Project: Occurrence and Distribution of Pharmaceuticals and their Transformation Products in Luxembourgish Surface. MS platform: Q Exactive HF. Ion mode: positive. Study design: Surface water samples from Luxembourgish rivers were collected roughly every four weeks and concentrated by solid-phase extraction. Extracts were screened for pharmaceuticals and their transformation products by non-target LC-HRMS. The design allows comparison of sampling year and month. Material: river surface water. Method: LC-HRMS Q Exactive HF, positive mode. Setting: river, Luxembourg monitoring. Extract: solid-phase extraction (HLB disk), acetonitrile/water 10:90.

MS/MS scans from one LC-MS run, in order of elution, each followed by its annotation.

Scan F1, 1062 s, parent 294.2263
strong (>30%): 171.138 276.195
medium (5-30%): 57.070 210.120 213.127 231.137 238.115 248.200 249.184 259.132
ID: No annotation.

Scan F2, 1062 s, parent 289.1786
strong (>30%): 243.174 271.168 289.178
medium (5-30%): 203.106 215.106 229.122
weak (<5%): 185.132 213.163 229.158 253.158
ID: The ion is C18H25O3+.
Peak assignments: m/z 185.132 C14H17+ loss of C4H8O3 | m/z 203.106 C13H15O2+ loss of C5H10O | m/z 213.163 C16H21+ loss of C2H4O3 | m/z 215.106 C14H15O2+ loss of C4H10O | m/z 229.122 C15H17O2+ loss of C3H8O | m/z 229.158 C16H21O+ loss of C2H4O2 | m/z 243.174 C17H23O+ loss of CH2O2 | m/z 253.158 C18H21O+ loss of 2 H2O | m/z 271.168 C18H23O2+ loss of H2O | m/z 289.178 C18H25O3+ (precursor)

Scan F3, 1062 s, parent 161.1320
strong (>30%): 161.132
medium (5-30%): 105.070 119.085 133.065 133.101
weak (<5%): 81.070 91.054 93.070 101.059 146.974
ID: The ion is C12H17+.
Ranked candidates for C12H18O [M+H-H2O]+: 1-ethenyl-2-methyl-5-prop-1-en-2-ylcyclohex-2-en-1-ol, C=CC1(O)CC(C(=C)C)CC=C1C 0.06 | 3-(6,6-dimethyl-2-bicyclo[3.1.1]hept-2-enyl)prop-2-en-1-ol, CC1(C)C2CC=C(C=CCO)C1C2 0.04 | none of these 0.90
Peak assignments: m/z 81.070 C6H9+ loss of C6H8 | m/z 91.054 C7H7+ loss of C5H10 | m/z 93.070 C7H9+ loss of C5H8 | m/z 105.070 C8H9+ loss of C4H8 | m/z 119.085 C9H11+ loss of C3H6 | m/z 133.101 C10H13+ loss of C2H4 | m/z 161.132 C12H17+ (precursor)

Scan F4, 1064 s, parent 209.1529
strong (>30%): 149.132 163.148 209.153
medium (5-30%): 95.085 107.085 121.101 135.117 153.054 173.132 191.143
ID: The ion is C13H21O2+.
Peak assignments: m/z 95.085 C7H11+ loss of C6H10O2 | m/z 107.085 C8H11+ loss of C5H10O2 | m/z 121.101 C9H13+ loss of C4H8O2 | m/z 135.117 C10H15+ loss of C3H6O2 | m/z 149.132 C11H17+ loss of C2H4O2 | m/z 163.148 C12H19+ loss of CH2O2 | m/z 173.132 C13H17+ loss of 2 H2O | m/z 191.143 C13H19O+ loss of H2O | m/z 209.153 C13H21O2+ (precursor)

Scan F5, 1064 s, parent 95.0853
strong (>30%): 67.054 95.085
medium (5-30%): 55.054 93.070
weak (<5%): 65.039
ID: The ion is C7H11+.
Peak assignments: m/z 55.054 C4H7+ loss of C3H4 | m/z 67.054 C5H7+ loss of C2H4 | m/z 95.085 C7H11+ (precursor)

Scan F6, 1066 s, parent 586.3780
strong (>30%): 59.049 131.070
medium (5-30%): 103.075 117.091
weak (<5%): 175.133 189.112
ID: C27H56NO12+; most likely C27H52O12 as [M+NH4]+. No structure assigned.
Peak assignments: m/z 59.049 C3H7O+ | m/z 103.075 C5H11O2+ | m/z 117.091 C6H13O2+ | m/z 131.070 C6H11O3+

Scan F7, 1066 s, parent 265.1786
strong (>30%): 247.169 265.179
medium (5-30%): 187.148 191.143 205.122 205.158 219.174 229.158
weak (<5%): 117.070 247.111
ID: The ion is C16H25O3+.
Peak assignments: m/z 117.070 C9H9+ loss of C7H16O3 | m/z 187.148 C14H19+ loss of C2H6O3 | m/z 191.143 C13H19O+ loss of C3H6O2 | m/z 205.122 C13H17O2+ loss of C3H8O | m/z 205.158 C14H21O+ loss of C2H4O2 | m/z 219.174 C15H23O+ loss of CH2O2 | m/z 229.158 C16H21O+ loss of 2 H2O | m/z 247.169 C16H23O2+ loss of H2O | m/z 265.179 C16H25O3+ (precursor)

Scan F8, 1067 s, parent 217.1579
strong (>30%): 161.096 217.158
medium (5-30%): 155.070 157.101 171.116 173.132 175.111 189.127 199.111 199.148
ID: The ion is C15H21O+.
Peak assignments: m/z 157.101 C12H13+ loss of C3H8O | m/z 161.096 C11H13O+ loss of C4H8 | m/z 171.116 C13H15+ loss of C2H6O | m/z 173.132 C13H17+ loss of C2H4O | m/z 175.111 C12H15O+ loss of C3H6 | m/z 189.127 C13H17O+ loss of C2H4 | m/z 199.148 C15H19+ loss of H2O | m/z 217.158 C15H21O+ (precursor)

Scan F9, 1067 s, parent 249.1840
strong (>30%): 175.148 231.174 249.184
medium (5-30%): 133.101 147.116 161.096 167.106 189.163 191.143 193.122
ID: C16H25O2+; most likely C16H24O2 as [M+H]+. No structure assigned.
Peak assignments: m/z 133.101 C10H13+ loss of C6H12O2 | m/z 147.116 C11H15+ loss of C5H10O2 | m/z 161.096 C11H13O+ loss of C5H12O | m/z 167.106 C10H15O2+ loss of C6H10 | m/z 175.148 C13H19+ loss of C3H6O2 | m/z 189.163 C14H21+ loss of C2H4O2 | m/z 191.143 C13H19O+ loss of C3H6O | m/z 193.122 C12H17O2+ loss of C4H8 | m/z 231.174 C16H23O+ loss of H2O | m/z 249.184 C16H25O2+ (precursor)

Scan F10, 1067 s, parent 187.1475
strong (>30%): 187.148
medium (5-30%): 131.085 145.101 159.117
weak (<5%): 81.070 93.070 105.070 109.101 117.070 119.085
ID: The ion is C14H19+.
Peak assignments: m/z 81.070 C6H9+ loss of C8H10 | m/z 93.070 C7H9+ loss of C7H10 | m/z 105.070 C8H9+ loss of C6H10 | m/z 109.101 C8H13+ loss of C6H6 | m/z 117.070 C9H9+ loss of C5H10 | m/z 119.085 C9H11+ loss of C5H8 | m/z 131.085 C10H11+ loss of C4H8 | m/z 145.101 C11H13+ loss of C3H6 | m/z 159.117 C12H15+ loss of C2H4 | m/z 187.148 C14H19+ (precursor)

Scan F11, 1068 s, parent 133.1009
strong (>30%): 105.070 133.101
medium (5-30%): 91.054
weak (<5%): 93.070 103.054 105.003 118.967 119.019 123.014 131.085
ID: The ion is C10H13+.
Peak assignments: m/z 91.054 C7H7+ loss of C3H6 | m/z 93.070 C7H9+ loss of C3H4 | m/z 105.070 C8H9+ loss of C2H4 | m/z 133.101 C10H13+ (precursor)

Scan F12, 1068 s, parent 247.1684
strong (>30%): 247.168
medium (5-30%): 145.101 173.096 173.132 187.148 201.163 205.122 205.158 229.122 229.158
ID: The ion is C16H23O2+.
Peak assignments: m/z 145.101 C11H13+ loss of C5H10O2 | m/z 173.096 C12H13O+ loss of C4H10O | m/z 173.132 C13H17+ loss of C3H6O2 | m/z 187.148 C14H19+ loss of C2H4O2 | m/z 201.163 C15H21+ loss of CH2O2 | m/z 205.122 C13H17O2+ loss of C3H6 | m/z 205.158 C14H21O+ loss of C2H2O | m/z 229.158 C16H21O+ loss of H2O | m/z 247.168 C16H23O2+ (precursor)
